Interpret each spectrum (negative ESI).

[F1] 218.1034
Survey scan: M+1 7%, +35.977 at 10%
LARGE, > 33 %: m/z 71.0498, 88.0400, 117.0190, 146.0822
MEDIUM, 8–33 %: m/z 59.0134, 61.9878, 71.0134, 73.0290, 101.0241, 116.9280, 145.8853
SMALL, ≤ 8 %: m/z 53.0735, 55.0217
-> Composition C9H16NO5-; not identified further. tR 3.3 min. Energy setting: 35.
Peak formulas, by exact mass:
  m/z 59.0134 C2H3O2-
  m/z 71.0134 C3H3O2-
  m/z 71.0498 C4H7O-
  m/z 73.0290 C3H5O2-
  m/z 88.0400 C3H6NO2-
  m/z 101.0241 C4H5O3-
  m/z 117.0190 C4H5O4-
  m/z 146.0822 C6H12NO3-

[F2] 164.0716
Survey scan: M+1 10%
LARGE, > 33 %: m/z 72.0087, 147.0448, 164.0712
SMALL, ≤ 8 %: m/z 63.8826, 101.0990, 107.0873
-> Composition C9H10NO2-; not identified further. tR 3.9 min. Energy setting: 35.
Peak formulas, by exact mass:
  m/z 72.0087 C2H2NO2-
  m/z 147.0448 C9H7O2-
  m/z 164.0712 precursor

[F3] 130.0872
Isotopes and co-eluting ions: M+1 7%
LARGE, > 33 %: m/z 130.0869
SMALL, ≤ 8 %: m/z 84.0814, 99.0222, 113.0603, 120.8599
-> Composition C6H12NO2-; not identified further. tR 4.7 min. Energy setting: 35.
Peak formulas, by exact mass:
  m/z 84.0814 C5H10N-
  m/z 113.0603 C6H9O2-
  m/z 130.0869 precursor

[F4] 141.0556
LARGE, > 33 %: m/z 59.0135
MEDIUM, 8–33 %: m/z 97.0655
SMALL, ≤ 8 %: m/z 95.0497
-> Composition C7H9O3-; not identified further. tR 4.9 min. Energy setting: 35.
Peak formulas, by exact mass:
  m/z 59.0135 C2H3O2-
  m/z 97.0655 C6H9O-

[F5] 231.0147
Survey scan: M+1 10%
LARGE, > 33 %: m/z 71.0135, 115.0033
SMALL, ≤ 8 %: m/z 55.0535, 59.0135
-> Composition C8H7O8-; not identified further. tR 5.3 min. Energy setting: 35.
Peak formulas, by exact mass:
  m/z 71.0135 C3H3O2-
  m/z 115.0033 C4H3O4-

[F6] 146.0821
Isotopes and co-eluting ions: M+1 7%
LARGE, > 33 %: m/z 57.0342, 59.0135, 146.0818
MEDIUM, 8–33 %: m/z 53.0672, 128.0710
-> Composition C6H12NO3-; not identified further. tR 5.5 min. Energy setting: 35.
Peak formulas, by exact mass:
  m/z 57.0342 C3H5O-
  m/z 59.0135 C2H3O2-
  m/z 128.0710 C6H10NO2-
  m/z 146.0818 precursor

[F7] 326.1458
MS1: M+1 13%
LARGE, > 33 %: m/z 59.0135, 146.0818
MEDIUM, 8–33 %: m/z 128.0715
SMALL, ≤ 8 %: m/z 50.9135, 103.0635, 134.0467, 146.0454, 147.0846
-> Composition C12H24NO9-; not identified further. tR 5.5 min. Energy setting: 35.
Peak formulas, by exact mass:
  m/z 59.0135 C2H3O2-
  m/z 128.0715 C6H10NO2-
  m/z 146.0454 C5H8NO4-
  m/z 146.0818 C6H12NO3-

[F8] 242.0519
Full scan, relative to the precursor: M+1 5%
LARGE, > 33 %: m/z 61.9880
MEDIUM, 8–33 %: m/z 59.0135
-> Composition C6H12NO9-; not identified further. tR 5.5 min. Energy setting: 35.
Peak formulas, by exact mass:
  m/z 59.0135 C2H3O2-

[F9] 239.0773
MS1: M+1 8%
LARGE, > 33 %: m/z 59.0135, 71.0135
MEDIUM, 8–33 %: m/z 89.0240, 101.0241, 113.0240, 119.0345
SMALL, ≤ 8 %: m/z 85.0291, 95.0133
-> Composition C8H15O8-; not identified further. tR 5.6 min. Energy setting: 35.
Chance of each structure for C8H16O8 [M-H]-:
  2-(2,2-dihydroxyethoxy)-6-(hydroxymethyl)oxane-3,4,5-triol, OCC1OC(OCC(O)O)C(O)C(O)C1O: 11%
  glycero-galacto-Octulose, OCC(O)C1OC(O)(CO)C(O)C(O)C1O: 6%
  2-(1,2-dihydroxyethoxy)-6-(hydroxymethyl)oxane-3,4,5-triol, OCC(O)OC1OC(CO)C(O)C(O)C1O: 5%
  6-(1,2,3-trihydroxypropyl)oxane-2,3,4,5-tetrol, OCC(O)C(O)C1OC(O)C(O)C(O)C1O: 4%
  none of these: 74%
Peak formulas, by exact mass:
  m/z 59.0135 C2H3O2-
  m/z 71.0135 C3H3O2-
  m/z 85.0291 C4H5O2-
  m/z 89.0240 C3H5O3-
  m/z 101.0241 C4H5O3-
  m/z 113.0240 C5H5O3-
  m/z 119.0345 C4H7O4-

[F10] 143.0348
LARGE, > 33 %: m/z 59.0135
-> Composition C6H7O4-; not identified further. Another ion of the same compound would help confirm this. tR 5.6 min. Energy setting: 35.
Peak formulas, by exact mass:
  m/z 59.0135 C2H3O2-

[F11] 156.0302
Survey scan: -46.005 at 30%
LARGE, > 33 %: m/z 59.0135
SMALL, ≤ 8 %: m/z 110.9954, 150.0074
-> Composition C6H6NO4-; not identified further. tR 5.8 min. Energy setting: 35.
Peak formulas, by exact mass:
  m/z 59.0135 C2H3O2-

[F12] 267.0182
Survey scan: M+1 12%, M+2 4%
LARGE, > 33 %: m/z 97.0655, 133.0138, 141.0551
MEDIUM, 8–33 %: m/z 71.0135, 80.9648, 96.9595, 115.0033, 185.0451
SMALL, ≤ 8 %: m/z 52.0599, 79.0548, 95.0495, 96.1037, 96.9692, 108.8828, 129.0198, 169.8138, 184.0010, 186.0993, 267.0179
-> Best formula C8H12O8S as [M-H]-; not identified further. tR 6.0 min. Energy setting: 35.
Peak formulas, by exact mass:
  m/z 71.0135 C3H3O2-
  m/z 80.9648 HO3S-
  m/z 96.9595 HO4S-
  m/z 97.0655 C6H9O-
  m/z 115.0033 C4H3O4-
  m/z 133.0138 C4H5O5-
  m/z 141.0551 C7H9O3-
  m/z 185.0451 C8H9O5-
  m/z 267.0179 precursor

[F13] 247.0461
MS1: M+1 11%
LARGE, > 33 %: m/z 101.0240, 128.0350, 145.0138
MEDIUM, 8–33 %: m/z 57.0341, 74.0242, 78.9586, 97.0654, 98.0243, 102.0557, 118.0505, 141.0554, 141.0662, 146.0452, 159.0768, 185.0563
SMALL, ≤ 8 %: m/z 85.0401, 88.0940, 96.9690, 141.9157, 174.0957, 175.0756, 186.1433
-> Composition C9H11O8-; not identified further. tR 6.0 min. Energy setting: 35.
Peak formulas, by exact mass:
  m/z 57.0341 C3H5O-
  m/z 97.0654 C6H9O-
  m/z 101.0240 C4H5O3-
  m/z 141.0554 C7H9O3-
  m/z 145.0138 C5H5O5-

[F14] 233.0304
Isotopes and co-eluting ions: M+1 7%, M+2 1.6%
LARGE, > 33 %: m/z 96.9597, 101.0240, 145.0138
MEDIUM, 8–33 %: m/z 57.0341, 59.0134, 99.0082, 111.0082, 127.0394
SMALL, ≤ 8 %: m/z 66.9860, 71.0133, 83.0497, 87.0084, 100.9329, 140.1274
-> Likely formula C8H10O8 ([M-H]-, ion C8H9O8-). tR 6.0 min. Energy setting: 35.
Peak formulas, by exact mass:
  m/z 57.0341 C3H5O-
  m/z 59.0134 C2H3O2-
  m/z 71.0133 C3H3O2-
  m/z 87.0084 C3H3O3-
  m/z 99.0082 C4H3O3-
  m/z 101.0240 C4H5O3-
  m/z 111.0082 C5H3O3-
  m/z 127.0394 C6H7O3-
  m/z 145.0138 C5H5O5-

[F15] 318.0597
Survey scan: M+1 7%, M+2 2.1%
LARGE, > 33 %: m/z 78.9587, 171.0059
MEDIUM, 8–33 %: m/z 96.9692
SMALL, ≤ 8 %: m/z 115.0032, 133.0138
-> Likely formula C8H18NO10P ([M-H]-, ion C8H17NO10P-). tR 6.1 min. Energy setting: 35.
Peak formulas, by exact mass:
  m/z 78.9587 O3P-
  m/z 96.9692 H2O4P-
  m/z 133.0138 C4H5O5-
  m/z 171.0059 C3H8O6P-

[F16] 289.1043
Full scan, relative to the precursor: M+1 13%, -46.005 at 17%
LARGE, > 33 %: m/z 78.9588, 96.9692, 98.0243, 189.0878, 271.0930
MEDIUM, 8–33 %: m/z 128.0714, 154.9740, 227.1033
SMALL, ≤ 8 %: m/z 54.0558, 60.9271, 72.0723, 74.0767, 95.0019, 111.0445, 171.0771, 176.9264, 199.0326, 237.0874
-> Composition C11H17N2O7-; not identified further. tR 6.2 min. Energy setting: 35.
Peak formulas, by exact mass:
  m/z 98.0243 C4H4NO2-
  m/z 111.0445 C6H7O2-
  m/z 128.0714 C6H10NO2-
  m/z 171.0771 C7H11N2O3-
  m/z 189.0878 C7H13N2O4-
  m/z 227.1033 C10H15N2O4-
  m/z 271.0930 C11H15N2O6-

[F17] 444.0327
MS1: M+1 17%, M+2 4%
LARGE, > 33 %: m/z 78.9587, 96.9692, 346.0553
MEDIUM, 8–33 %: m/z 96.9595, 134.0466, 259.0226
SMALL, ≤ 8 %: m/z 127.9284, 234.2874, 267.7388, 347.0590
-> Tentative composition C10H16N5O11P2-. tR 6.3 min. Energy setting: 35.
Peak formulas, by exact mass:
  m/z 78.9587 O3P-
  m/z 96.9692 H2O4P-
  m/z 134.0466 C5H4N5-
  m/z 259.0226 C7H8N4O5P-
  m/z 346.0553 C10H13N5O7P-

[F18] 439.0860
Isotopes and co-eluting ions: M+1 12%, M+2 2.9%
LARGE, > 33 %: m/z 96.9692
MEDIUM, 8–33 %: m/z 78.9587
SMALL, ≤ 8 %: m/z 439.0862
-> Tentative composition C12H24O15P-. tR 6.4 min. Energy setting: 35.
Peak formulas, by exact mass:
  m/z 78.9587 O3P-
  m/z 96.9692 H2O4P-
  m/z 439.0862 precursor

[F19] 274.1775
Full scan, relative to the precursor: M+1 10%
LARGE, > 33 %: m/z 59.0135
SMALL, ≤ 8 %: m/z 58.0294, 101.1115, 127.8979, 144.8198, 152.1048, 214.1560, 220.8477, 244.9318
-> Composition C12H24N3O4-; not identified further. tR 6.6 min. Energy setting: 35.
Peak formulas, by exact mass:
  m/z 59.0135 C2H3O2-

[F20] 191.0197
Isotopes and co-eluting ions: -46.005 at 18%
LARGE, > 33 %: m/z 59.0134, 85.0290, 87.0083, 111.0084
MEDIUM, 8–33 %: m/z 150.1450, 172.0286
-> Composition C6H7O7-; not identified further. tR 6.9 min. Energy setting: 35.
Peak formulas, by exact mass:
  m/z 59.0134 C2H3O2-
  m/z 85.0290 C4H5O2-
  m/z 87.0083 C3H3O3-
  m/z 111.0084 C5H3O3-

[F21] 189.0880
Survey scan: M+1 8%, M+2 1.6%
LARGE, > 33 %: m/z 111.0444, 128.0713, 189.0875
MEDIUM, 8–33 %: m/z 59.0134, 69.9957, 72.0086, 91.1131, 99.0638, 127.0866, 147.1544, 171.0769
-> Likely formula C7H14N2O4 ([M-H]-, ion C7H13N2O4-). tR 6.9 min. Energy setting: 35.
Chance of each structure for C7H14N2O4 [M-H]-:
  2,6-diaminopimelic acid, NC(CCCC(N)C(=O)O)C(=O)O: 43%
  2,5-diamino-3-methylhexanedioic acid, CC(CC(N)C(=O)O)C(N)C(=O)O: 19%
  2,5-diaminoheptanedioic acid, NC(CCC(N)C(=O)O)CC(=O)O: 7%
  2,4-diaminoheptanedioic acid, NC(CCC(=O)O)CC(N)C(=O)O: 3%
  none of these: 28%
Peak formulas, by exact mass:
  m/z 59.0134 C2H3O2-
  m/z 72.0086 C2H2NO2-
  m/z 111.0444 C6H7O2-
  m/z 127.0866 C6H11N2O-
  m/z 128.0713 C6H10NO2-
  m/z 171.0769 C7H11N2O3-
  m/z 189.0875 precursor

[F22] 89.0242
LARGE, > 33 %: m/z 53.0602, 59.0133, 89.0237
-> Composition C3H5O3-; not identified further. Possibly formed in the source. tR 12.4 min. Energy setting: 35.
Peak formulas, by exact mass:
  m/z 59.0133 C2H3O2-
  m/z 89.0237 precursor

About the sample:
Species: Vibrio cholerae
Instrument: Thermo Fusion Orbitrap
Strain: N16961 background
Method: hilic neg
Genotype: wild type
Material: bacterial cells
This injection: sample source: Bacterial origin
Study: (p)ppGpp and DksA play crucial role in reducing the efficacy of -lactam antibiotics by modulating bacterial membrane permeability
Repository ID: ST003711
